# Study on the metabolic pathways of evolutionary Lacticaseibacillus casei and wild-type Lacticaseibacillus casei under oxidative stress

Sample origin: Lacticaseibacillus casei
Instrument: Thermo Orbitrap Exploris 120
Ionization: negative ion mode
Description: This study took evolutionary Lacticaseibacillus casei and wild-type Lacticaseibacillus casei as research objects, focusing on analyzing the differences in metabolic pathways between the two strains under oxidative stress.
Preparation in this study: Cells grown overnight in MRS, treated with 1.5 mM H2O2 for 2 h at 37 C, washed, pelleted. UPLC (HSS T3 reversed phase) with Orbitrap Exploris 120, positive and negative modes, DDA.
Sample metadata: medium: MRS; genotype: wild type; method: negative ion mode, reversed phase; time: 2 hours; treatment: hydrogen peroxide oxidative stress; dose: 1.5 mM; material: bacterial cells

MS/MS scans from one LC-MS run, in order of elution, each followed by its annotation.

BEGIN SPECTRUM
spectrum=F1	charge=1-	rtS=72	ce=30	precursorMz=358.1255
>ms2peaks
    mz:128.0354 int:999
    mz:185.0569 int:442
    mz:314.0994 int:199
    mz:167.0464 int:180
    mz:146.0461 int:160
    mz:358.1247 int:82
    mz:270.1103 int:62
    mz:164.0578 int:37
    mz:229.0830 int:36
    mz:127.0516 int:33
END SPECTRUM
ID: C14H20N3O8-; most likely C14H21N3O8 as [M-H]-. No structure assigned.
Assigned peaks: 128.0354 = C5H6NO3- | 146.0461 = C5H8NO4- | 167.0464 = C7H7N2O3- loss of C7H13NO5 | 185.0569 = C7H9N2O4- loss of C7H11NO4 | 270.1103 = C11H16N3O5- loss of C3H4O3 | 314.0994 = C12H16N3O7- loss of C2H4O | 358.1247 = precursor
Ranked candidates for C14H21N3O8 [M-H]-: CC(O)C(NC(=O)C1CCC(=O)N1)C(=O)NC(CCC(=O)O)C(=O)O (in silico) (19%) | other (81%)

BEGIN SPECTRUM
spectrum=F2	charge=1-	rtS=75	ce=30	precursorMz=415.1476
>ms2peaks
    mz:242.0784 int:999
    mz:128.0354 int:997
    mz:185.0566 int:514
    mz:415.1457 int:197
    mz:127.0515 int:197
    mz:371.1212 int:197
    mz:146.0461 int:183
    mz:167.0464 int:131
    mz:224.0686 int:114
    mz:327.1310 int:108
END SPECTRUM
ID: The ion is C16H23N4O9-.
Assigned peaks: 127.0515 = C5H7N2O2- | 128.0354 = C5H6NO3- | 146.0461 = C5H8NO4- | 167.0464 = C7H7N2O3- | 185.0566 = C7H9N2O4- | 224.0686 = C9H10N3O4- loss of C7H13NO5 | 242.0784 = C9H12N3O5- loss of C7H11NO4 | 327.1310 = C13H19N4O6- loss of C3H4O3 | 371.1212 = C14H19N4O8- loss of C2H4O | 415.1457 = precursor

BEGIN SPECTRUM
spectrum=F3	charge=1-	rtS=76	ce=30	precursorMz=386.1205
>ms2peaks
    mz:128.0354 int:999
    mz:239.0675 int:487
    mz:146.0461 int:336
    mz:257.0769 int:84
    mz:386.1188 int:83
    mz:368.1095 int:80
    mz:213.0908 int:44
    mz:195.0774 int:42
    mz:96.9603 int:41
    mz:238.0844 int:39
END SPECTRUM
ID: The ion is C15H20N3O9-.
Assigned peaks: 128.0354 = C5H6NO3- | 146.0461 = C5H8NO4- | 195.0774 = C9H11N2O3- loss of C6H9NO6 | 239.0675 = C10H11N2O5- loss of C5H9NO4 | 368.1095 = C15H18N3O8- loss of H2O | 386.1188 = precursor

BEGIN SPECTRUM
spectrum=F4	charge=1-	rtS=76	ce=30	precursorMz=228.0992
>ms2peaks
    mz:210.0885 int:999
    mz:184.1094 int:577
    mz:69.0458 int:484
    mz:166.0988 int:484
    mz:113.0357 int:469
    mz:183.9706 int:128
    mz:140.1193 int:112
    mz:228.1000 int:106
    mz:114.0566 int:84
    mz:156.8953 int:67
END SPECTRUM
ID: Level 3: related to the [M-H]- ion of Pro-Gln, NC(=O)CCC(NC(=O)C1CCCN1)C(=O)O, with -CH2 (-14.0157 Da). Formula C9H15N3O4, [M-H]-. Treat the relationship as a lead only.
Assigned peaks: 69.0458 = C3H5N2- loss of C6H9NO4 | 113.0357 = C4H5N2O2- loss of C5H9NO2 | 114.0566 = C5H8NO2- loss of C4H6N2O2 | 166.0988 = C8H12N3O- loss of CH2O3 | 184.1094 = C8H14N3O2- loss of CO2 | 210.0885 = C9H12N3O3- loss of H2O | 228.1000 = precursor

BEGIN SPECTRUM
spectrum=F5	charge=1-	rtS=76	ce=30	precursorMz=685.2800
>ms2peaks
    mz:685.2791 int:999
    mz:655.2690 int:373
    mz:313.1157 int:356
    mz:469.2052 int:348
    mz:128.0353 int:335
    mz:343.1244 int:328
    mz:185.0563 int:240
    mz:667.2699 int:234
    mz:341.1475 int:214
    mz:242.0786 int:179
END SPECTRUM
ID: Level 4: C33H40F2N6O8 | [M-H]-.
Assigned peaks: 128.0353 = C5H6NO3- | 185.0563 = C7H9N2O4- | 655.2690 = C32H37F2N6O7- loss of CH2O | 667.2699 = C33H37F2N6O7- loss of H2O | 685.2791 = precursor

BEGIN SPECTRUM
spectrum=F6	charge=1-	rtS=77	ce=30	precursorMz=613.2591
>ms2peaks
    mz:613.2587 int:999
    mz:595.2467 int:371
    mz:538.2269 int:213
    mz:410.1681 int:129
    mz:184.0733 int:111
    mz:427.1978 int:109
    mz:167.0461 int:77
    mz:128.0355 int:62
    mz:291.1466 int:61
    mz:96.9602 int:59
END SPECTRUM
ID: C24H37N8O11-; most likely C24H38N8O11 as [M-H]-. No structure assigned.
Assigned peaks: 128.0355 = C5H6NO3- | 167.0461 = C7H7N2O3- | 184.0733 = C7H10N3O3- | 291.1466 = C14H19N4O3- | 538.2269 = C22H32N7O9- loss of C2H5NO2 | 595.2467 = C24H35N8O10- loss of H2O | 613.2587 = precursor

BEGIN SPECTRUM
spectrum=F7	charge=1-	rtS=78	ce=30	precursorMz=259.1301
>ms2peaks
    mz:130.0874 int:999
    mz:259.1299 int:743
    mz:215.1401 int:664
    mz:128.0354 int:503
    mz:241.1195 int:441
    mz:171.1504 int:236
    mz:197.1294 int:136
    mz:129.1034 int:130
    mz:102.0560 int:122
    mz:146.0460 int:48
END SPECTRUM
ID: The ion is C11H19N2O5-.
Assigned peaks: 102.0560 = C4H8NO2- loss of C7H11NO3 | 128.0354 = C5H6NO3- loss of C6H13NO2 | 129.1034 = C6H13N2O- loss of C5H6O4 | 130.0874 = C6H12NO2- loss of C5H7NO3 | 146.0460 = C5H8NO4- loss of C6H11NO | 171.1504 = C9H19N2O- loss of C2O4 | 197.1294 = C10H17N2O2- loss of CH2O3 | 215.1401 = C10H19N2O3- loss of CO2 | 241.1195 = C11H17N2O4- loss of H2O | 259.1299 = precursor

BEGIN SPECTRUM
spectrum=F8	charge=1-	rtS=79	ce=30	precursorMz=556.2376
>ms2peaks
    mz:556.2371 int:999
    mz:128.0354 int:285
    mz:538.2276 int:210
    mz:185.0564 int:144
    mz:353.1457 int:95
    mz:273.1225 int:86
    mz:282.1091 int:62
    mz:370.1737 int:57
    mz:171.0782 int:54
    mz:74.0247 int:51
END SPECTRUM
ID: The ion is C22H34N7O10-.
Assigned peaks: 74.0247 = C2H4NO2- | 128.0354 = C5H6NO3- | 171.0782 = C7H11N2O3- | 185.0564 = C7H9N2O4- | 282.1091 = C12H16N3O5- | 370.1737 = C15H24N5O6- loss of C7H10N2O4 | 538.2276 = C22H32N7O9- loss of H2O | 556.2371 = precursor

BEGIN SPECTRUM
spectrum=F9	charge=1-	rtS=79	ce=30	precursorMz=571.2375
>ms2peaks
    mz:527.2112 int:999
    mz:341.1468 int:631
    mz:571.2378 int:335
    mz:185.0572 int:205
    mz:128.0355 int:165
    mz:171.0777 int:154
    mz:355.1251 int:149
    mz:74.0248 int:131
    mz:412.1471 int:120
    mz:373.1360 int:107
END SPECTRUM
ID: C23H35N6O11-; most likely C23H36N6O11 as [M-H]-. No structure assigned.
Assigned peaks: 74.0248 = C2H4NO2- | 128.0355 = C5H6NO3- | 171.0777 = C7H11N2O3- | 341.1468 = C14H21N4O6- | 373.1360 = C14H21N4O8- loss of C9H14N2O3 | 412.1471 = C16H22N5O8- loss of C7H13NO3 | 527.2112 = C21H31N6O10- loss of C2H4O | 571.2378 = precursor

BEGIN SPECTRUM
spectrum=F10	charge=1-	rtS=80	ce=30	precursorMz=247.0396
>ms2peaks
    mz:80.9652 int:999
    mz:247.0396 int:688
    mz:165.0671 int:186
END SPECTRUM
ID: C8H11N2O5S-; most likely C8H12N2O5S as [M-H]-. No structure assigned.
Assigned peaks: 80.9652 = HO3S- loss of C8H10N2O2 | 165.0671 = C8H9N2O2- loss of H2O3S | 247.0396 = precursor

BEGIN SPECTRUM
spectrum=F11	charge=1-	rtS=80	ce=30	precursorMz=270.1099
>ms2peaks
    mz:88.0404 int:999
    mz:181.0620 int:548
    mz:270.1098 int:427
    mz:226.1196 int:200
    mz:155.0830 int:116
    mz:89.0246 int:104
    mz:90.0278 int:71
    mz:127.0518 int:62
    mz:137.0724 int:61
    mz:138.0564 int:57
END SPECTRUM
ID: The ion is C11H16N3O5-.
Assigned peaks: 88.0404 = C3H6NO2- loss of C8H10N2O3 | 89.0246 = C3H5O3- loss of C8H11N3O2 | 127.0518 = C5H7N2O2- loss of C6H9NO3 | 137.0724 = C7H9N2O- loss of C4H7NO4 | 138.0564 = C7H8NO2- loss of C4H8N2O3 | 155.0830 = C7H11N2O2- loss of C4H5NO3 | 181.0620 = C8H9N2O3- loss of C3H7NO2 | 226.1196 = C10H16N3O3- loss of CO2 | 270.1098 = precursor

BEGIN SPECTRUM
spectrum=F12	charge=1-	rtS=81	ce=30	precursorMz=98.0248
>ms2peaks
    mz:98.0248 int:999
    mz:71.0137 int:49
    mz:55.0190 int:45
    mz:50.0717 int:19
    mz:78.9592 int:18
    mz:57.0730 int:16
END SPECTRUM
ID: C4H4NO2-; most likely C4H5NO2 as [M-H]-. No structure assigned.
Assigned peaks: 55.0190 = C3H3O- loss of HNCO | 71.0137 = C3H3O2- loss of HCN | 98.0248 = precursor
Ranked candidates for C4H5NO2 [M-H]-: Succinimide, O=C1CCC(=O)N1 (30%) | Hymexazol, Cc1cc(O)no1 (5%) | other (65%)

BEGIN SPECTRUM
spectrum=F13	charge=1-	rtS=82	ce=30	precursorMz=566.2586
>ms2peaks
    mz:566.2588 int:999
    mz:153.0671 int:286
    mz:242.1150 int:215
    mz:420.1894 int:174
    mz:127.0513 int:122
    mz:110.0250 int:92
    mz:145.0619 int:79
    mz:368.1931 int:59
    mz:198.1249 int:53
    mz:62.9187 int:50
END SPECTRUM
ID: C24H36N7O9-; most likely C24H37N7O9 as [M-H]-. No structure assigned. Likely class: Polypeptides.
Assigned peaks: 110.0250 = C5H4NO2- | 127.0513 = C5H7N2O2- | 145.0619 = C5H9N2O3- | 153.0671 = C7H9N2O2- | 198.1249 = C9H16N3O2- | 242.1150 = C10H16N3O4- | 420.1894 = C19H26N5O6- loss of C5H10N2O3 | 566.2588 = precursor

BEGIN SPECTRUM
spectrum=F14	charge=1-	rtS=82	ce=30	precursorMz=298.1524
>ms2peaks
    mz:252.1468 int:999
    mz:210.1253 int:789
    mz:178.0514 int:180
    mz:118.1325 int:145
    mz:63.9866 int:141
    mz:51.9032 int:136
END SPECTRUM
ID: The ion is C12H20N5O4-.
Assigned peaks: 178.0514 = C9H8NO3- loss of C3H12N4O | 210.1253 = C10H16N3O2- loss of C2H4N2O2 | 252.1468 = C11H18N5O2- loss of CH2O2

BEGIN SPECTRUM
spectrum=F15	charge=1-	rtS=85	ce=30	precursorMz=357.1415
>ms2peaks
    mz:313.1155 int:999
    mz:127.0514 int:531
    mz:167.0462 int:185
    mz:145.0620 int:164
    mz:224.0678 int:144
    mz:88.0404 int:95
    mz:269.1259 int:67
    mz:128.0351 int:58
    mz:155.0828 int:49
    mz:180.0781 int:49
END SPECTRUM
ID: C14H21N4O7-; most likely C14H22N4O7 as [M-H]-. No structure assigned.
Assigned peaks: 88.0404 = C3H6NO2- | 127.0514 = C5H7N2O2- | 128.0351 = C5H6NO3- | 145.0620 = C5H9N2O3- | 155.0828 = C7H11N2O2- | 167.0462 = C7H7N2O3- loss of C7H14N2O4 | 180.0781 = C8H10N3O2- loss of C6H11NO5 | 224.0678 = C9H10N3O4- loss of C5H11NO3 | 269.1259 = C11H17N4O4- loss of C3H4O3 | 313.1155 = C12H17N4O6- loss of C2H4O
Ranked candidates for C14H22N4O7 [M-H]-: CC(NC(=O)C(NC(=O)CNC(=O)C1CCC(=O)N1)C(C)O)C(=O)O (in silico) (14%) | CC(NC(=O)CNC(=O)C(NC(=O)C1CCC(=O)N1)C(C)O)C(=O)O (in silico) (3%) | other (83%)

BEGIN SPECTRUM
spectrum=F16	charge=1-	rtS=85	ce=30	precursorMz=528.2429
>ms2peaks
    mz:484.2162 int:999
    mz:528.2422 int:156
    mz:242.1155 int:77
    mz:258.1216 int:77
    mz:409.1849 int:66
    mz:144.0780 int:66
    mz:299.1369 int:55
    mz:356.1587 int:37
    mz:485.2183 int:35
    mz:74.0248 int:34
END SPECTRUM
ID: C21H34N7O9-; most likely C21H35N7O9 as [M-H]-. No structure assigned.
Assigned peaks: 144.0780 = C5H10N3O2- | 258.1216 = C9H16N5O4- | 299.1369 = C12H19N4O5- | 409.1849 = C17H25N6O6- loss of C4H9NO3 | 484.2162 = C19H30N7O8- loss of C2H4O | 528.2422 = precursor

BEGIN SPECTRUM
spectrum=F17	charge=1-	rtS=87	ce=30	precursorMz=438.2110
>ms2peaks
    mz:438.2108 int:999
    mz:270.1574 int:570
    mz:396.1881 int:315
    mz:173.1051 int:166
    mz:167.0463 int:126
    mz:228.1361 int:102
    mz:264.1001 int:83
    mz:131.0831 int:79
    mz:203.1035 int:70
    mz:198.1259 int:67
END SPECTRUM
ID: The ion is C18H28N7O6-.
Assigned peaks: 131.0831 = C5H11N2O2- | 167.0463 = C7H7N2O3- | 173.1051 = C6H13N4O2- | 203.1035 = C8H15N2O4- | 228.1361 = C10H18N3O3- | 270.1574 = C11H20N5O3- loss of C7H8N2O3 | 396.1881 = C17H26N5O6- loss of CH2N2 | 438.2108 = precursor

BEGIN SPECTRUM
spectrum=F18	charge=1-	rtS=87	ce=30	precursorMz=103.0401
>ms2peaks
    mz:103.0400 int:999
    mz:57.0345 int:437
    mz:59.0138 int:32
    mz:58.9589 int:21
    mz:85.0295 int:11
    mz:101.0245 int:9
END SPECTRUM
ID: The ion is C4H7O3-.
Assigned peaks: 57.0345 = C3H5O- loss of CH2O2 | 59.0138 = C2H3O2- loss of C2H4O | 103.0400 = precursor

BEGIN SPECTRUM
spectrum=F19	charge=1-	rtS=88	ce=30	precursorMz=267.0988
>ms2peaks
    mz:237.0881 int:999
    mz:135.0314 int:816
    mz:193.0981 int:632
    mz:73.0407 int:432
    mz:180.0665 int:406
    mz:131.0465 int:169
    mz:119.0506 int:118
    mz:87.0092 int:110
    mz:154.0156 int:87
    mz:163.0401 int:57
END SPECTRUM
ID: The ion is C12H15N2O5-. May be an in-source fragment.
Assigned peaks: 73.0407 = C2H5N2O- loss of C10H10O4 | 87.0092 = C3H3O3- loss of C9H12N2O2 | 119.0506 = C8H7O- loss of C4H8N2O4 | 131.0465 = C4H7N2O3- loss of C8H8O2 | 154.0156 = C6H4NO4- loss of C6H11NO | 163.0401 = C9H7O3- loss of C3H8N2O2 | 180.0665 = C9H10NO3- loss of C3H5NO2 | 193.0981 = C10H13N2O2- loss of C2H2O3 | 237.0881 = C11H13N2O4- loss of CH2O

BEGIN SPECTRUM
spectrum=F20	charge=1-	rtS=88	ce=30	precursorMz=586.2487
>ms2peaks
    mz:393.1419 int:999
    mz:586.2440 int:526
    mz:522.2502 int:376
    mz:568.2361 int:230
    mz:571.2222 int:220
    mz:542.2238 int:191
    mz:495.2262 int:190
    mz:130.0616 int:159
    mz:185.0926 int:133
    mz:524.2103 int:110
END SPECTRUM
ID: Unknown.

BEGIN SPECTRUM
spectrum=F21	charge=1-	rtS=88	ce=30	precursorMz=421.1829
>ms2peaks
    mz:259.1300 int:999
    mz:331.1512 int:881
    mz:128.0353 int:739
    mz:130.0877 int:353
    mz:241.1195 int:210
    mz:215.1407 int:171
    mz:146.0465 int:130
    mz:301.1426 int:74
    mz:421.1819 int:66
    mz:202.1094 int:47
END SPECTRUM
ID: C17H29N2O10-; most likely C17H30N2O10 as [M-H]-. No structure assigned. Likely class: Carboxylic acids and derivatives.
Assigned peaks: 128.0353 = C5H6NO3- | 130.0877 = C6H12NO2- | 146.0465 = C5H8NO4- | 202.1094 = C9H16NO4- | 215.1407 = C10H19N2O3- | 241.1195 = C11H17N2O4- loss of C6H12O6 | 259.1300 = C11H19N2O5- loss of C6H10O5 | 331.1512 = C14H23N2O7- loss of C3H6O3 | 421.1819 = precursor
Ranked candidates for C17H30N2O10 [M-H]-: N-Fructosyl isoleucylglutamate, CCC(C)C(NCC1(O)OCC(O)C(O)C1O)C(=O)NC(CCC(=O)O)C(=O)O (9%) | CC(C)CC(NCC(=O)C(O)C(O)C(O)CO)C(=O)NC(CCC(=O)O)C(=O)O (in silico) (6%) | CCC(C)C(NCC(=O)C(O)C(O)C(O)CO)C(=O)NC(CCC(=O)O)C(=O)O (in silico) (4%) | CCC(C)C(NC1(CO)OCC(O)C(O)C1O)C(=O)NC(CCC(=O)O)C(=O)O (4%) | other (77%)

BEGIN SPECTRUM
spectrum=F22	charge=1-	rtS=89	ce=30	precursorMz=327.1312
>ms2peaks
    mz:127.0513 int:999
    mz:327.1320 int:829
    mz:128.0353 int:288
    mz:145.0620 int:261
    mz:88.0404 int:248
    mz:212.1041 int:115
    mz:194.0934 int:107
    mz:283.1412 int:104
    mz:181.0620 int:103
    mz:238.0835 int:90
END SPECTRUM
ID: C13H19N4O6-; most likely C13H20N4O6 as [M-H]-. No structure assigned.
Assigned peaks: 88.0404 = C3H6NO2- | 127.0513 = C5H7N2O2- | 128.0353 = C5H6NO3- loss of C8H13N3O3 | 145.0620 = C5H9N2O3- loss of C8H10N2O3 | 181.0620 = C8H9N2O3- loss of C5H10N2O3 | 194.0934 = C9H12N3O2- loss of C4H7NO4 | 212.1041 = C9H14N3O3- loss of C4H5NO3 | 238.0835 = C10H12N3O4- loss of C3H7NO2 | 283.1412 = C12H19N4O4- loss of CO2 | 327.1320 = precursor

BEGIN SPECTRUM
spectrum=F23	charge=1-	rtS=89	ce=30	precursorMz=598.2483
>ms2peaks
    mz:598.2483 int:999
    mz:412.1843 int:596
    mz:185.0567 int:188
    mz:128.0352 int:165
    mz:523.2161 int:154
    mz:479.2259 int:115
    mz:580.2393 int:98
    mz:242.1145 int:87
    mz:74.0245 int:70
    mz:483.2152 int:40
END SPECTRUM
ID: The ion is C24H36N7O11-.
Assigned peaks: 74.0245 = C2H4NO2- | 128.0352 = C5H6NO3- | 185.0567 = C7H9N2O4- | 242.1145 = C10H16N3O4- | 412.1843 = C17H26N5O7- loss of C7H10N2O4 | 523.2161 = C22H31N6O9- loss of C2H5NO2 | 598.2483 = precursor

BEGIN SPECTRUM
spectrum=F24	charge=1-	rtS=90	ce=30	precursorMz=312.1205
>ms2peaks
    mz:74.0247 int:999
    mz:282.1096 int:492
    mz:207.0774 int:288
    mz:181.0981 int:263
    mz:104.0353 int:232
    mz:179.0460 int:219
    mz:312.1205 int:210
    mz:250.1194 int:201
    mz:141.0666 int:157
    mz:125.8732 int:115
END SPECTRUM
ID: C13H18N3O6-; most likely C13H19N3O6 as [M-H]-. No structure assigned.
Assigned peaks: 74.0247 = C2H4NO2- | 104.0353 = C3H6NO3- | 141.0666 = C6H9N2O2- loss of C7H9NO4 | 179.0460 = C8H7N2O3- loss of C5H11NO3 | 181.0981 = C9H13N2O2- loss of C4H5NO4 | 207.0774 = C10H11N2O3- loss of C3H7NO3 | 250.1194 = C12H16N3O3- loss of CH2O3 | 282.1096 = C12H16N3O5- loss of CH2O | 312.1205 = precursor
Ranked candidates for C13H19N3O6 [M-H]-: O=C1CCC(C(=O)N2CCCC2C(=O)NC(CO)C(=O)O)N1 (in silico) (14%) | O=C(CCC1NC(=O)C2CCCN2C1=O)NC(CO)C(=O)O (in silico) (6%) | other (80%)

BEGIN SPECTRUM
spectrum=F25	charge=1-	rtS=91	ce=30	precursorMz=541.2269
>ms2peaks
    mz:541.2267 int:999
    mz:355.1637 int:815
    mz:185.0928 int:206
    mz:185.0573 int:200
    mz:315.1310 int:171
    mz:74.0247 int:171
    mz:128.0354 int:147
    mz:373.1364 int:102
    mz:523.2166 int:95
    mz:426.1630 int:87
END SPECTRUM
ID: The ion is C22H33N6O10-.
Assigned peaks: 74.0247 = C2H4NO2- | 128.0354 = C5H6NO3- | 185.0928 = C8H13N2O3- | 315.1310 = C12H19N4O6- | 355.1637 = C17H25NO7-• | 373.1364 = C14H21N4O8- loss of C8H12N2O2 | 426.1630 = C17H24N5O8- loss of C5H9NO2 | 523.2166 = C22H31N6O9- loss of H2O | 541.2267 = precursor

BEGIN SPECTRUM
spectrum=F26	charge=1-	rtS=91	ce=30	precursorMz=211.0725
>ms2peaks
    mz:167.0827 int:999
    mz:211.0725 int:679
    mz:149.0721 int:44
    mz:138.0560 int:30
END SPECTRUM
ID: C9H11N2O4-; most likely C9H12N2O4 as [M-H]-. No structure assigned.
Assigned peaks: 149.0721 = C8H9N2O- loss of CH2O3 | 167.0827 = C8H11N2O2- loss of CO2 | 211.0725 = precursor

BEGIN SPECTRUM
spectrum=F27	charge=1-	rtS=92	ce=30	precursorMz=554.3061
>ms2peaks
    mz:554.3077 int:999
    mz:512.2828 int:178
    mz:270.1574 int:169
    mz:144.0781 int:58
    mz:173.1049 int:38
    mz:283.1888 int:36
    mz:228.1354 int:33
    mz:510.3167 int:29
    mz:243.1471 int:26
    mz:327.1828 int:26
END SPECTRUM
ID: C23H40N9O7-; most likely C23H41N9O7 as [M-H]-. No structure assigned. Likely class: Polypeptides.
Assigned peaks: 144.0781 = C5H10N3O2- | 173.1049 = C6H13N4O2- | 228.1354 = C10H18N3O3- | 243.1471 = C10H19N4O3- | 270.1574 = C11H20N5O3- | 283.1888 = C12H23N6O2- | 327.1828 = C18H23N4O2- | 510.3167 = C22H40N9O5- loss of CO2 | 512.2828 = C22H38N7O7- loss of CH2N2 | 554.3077 = precursor

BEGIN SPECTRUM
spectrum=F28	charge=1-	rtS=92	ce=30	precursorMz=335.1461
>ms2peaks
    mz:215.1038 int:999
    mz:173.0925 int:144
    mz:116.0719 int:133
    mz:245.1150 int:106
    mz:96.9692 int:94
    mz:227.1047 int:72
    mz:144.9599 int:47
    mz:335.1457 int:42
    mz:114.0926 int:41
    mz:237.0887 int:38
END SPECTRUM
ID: The ion is C13H23N2O8-.
Assigned peaks: 114.0926 = C6H12NO- | 116.0719 = C5H10NO2- | 173.0925 = C7H13N2O3- loss of C6H10O5 | 215.1038 = C9H15N2O4- loss of C4H8O4 | 227.1047 = C10H15N2O4- loss of C3H8O4 | 245.1150 = C10H17N2O5- loss of C3H6O3 | 335.1457 = precursor

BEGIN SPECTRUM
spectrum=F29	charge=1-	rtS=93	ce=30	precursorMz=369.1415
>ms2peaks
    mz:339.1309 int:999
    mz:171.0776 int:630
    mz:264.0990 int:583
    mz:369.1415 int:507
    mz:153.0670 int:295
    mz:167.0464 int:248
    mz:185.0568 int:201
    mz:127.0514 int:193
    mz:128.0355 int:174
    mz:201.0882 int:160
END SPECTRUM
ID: C15H21N4O7-; most likely C15H22N4O7 as [M-H]-. No structure assigned.
Assigned peaks: 127.0514 = C5H7N2O2- | 128.0355 = C5H6NO3- | 153.0670 = C7H9N2O2- | 167.0464 = C7H7N2O3- | 171.0776 = C7H11N2O3- loss of C8H10N2O4 | 185.0568 = C7H9N2O4- loss of C8H12N2O3 | 201.0882 = C8H13N2O4- loss of C7H8N2O3 | 264.0990 = C12H14N3O4- loss of C3H7NO3 | 339.1309 = C14H19N4O6- loss of CH2O | 369.1415 = precursor
Ranked candidates for C15H22N4O7 [M-H]-: O=C1CCC(C(=O)NCC(=O)N2CCCC2C(=O)NC(CO)C(=O)O)N1 (in silico) (22%) | other (78%)

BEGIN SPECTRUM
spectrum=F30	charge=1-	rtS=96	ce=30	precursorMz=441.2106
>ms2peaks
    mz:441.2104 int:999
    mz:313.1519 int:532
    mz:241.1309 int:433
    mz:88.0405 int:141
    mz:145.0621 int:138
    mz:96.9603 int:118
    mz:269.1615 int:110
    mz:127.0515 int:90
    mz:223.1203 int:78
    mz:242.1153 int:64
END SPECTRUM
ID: C18H29N6O7-; most likely C18H30N6O7 as [M-H]-. No structure assigned.
Assigned peaks: 88.0405 = C3H6NO2- | 127.0515 = C5H7N2O2- | 145.0621 = C5H9N2O3- | 223.1203 = C10H15N4O2- | 241.1309 = C10H17N4O3- | 242.1153 = C10H16N3O4- loss of C8H13N3O3 | 313.1519 = C13H21N4O5- loss of C5H8N2O2 | 441.2104 = precursor
Ranked candidates for C18H30N6O7 [M-H]-: CC(N)C(=O)NCC(=O)N1CCCC1C(=O)NC(C)C(=O)NCC(=O)NC(C)C(=O)O (in silico) (6%) | CC(NC(=O)CNC(=O)C(C)NC(=O)C1CCCN1C(=O)C(C)NC(=O)CN)C(=O)O (in silico) (4%) | other (90%)
